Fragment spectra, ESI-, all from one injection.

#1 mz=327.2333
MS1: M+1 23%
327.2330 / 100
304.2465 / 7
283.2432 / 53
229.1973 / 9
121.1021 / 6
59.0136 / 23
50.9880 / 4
[M-H]- of FA 22:6, C22H32O2. Observed at 1.4 min. CE 40.
Assigned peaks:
  59.0136 C2H3O2-
  121.1021 C9H13-
  283.2432 C21H31-
  327.2330 C22H31O2- precursor

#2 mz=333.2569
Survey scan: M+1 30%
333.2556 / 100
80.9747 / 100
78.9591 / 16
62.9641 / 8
Ion C18H38O3P-, likely [M-H]- of C18H39O3P; structure open. Observed at 1.4 min. CE 40.
Ranked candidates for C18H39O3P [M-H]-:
  CCCCCCCCCCCCCCCCCCO[PH](=O)O: 29%
  octadecan-3-yl dihydrogen phosphite, CCCCCCCCCCCCCCCC(CC)OP(O)O: 3%
  CC(C)CCCCCCCCCCCCCCCOP(O)O (in silico): 3%
  none of these: 65%
Assigned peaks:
  78.9591 O3P-
  80.9747 H2O3P-
  333.2556 C18H38O3P- precursor

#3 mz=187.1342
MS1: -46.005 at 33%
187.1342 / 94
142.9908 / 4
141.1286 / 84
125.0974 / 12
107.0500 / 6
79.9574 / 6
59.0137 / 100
The ion is C10H19O3-. Observed at 1.4 min. CE 40.
Assigned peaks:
  59.0137 C2H3O2-
  107.0500 C7H7O-
  125.0974 C8H13O-
  141.1286 C9H17O-
  187.1342 C10H19O3- precursor

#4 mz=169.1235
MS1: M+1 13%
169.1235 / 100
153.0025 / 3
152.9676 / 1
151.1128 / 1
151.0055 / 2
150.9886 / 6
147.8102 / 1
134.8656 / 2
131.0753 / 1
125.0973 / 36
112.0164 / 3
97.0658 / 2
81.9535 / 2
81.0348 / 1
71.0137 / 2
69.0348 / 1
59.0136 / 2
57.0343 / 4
Ion C10H17O2-, likely [M-H]- of C10H18O2; structure open. Observed at 1.4 min. CE 40.
Assigned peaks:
  57.0343 C3H5O-
  59.0136 C2H3O2-
  71.0137 C3H3O2-
  97.0658 C6H9O-
  125.0973 C8H13O-
  151.1128 C10H15O-
  169.1235 C10H17O2- precursor

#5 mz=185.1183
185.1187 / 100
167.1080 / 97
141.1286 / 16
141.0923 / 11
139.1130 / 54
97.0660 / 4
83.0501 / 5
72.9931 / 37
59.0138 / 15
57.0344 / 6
The ion is C10H17O3-. Observed at 1.4 min. CE 40.
Assigned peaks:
  57.0344 C3H5O-
  59.0138 C2H3O2-
  72.9931 C2HO3-
  83.0501 C5H7O-
  97.0660 C6H9O-
  139.1130 C9H15O-
  141.0923 C8H13O2-
  141.1286 C9H17O-
  167.1080 C10H15O2-
  185.1187 C10H17O3- precursor

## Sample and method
MS platform: Thermo Q Exactive HF-X Orbitrap
Method: negative ion data-dependent MS/MS
Run type: pooled QC
Sample: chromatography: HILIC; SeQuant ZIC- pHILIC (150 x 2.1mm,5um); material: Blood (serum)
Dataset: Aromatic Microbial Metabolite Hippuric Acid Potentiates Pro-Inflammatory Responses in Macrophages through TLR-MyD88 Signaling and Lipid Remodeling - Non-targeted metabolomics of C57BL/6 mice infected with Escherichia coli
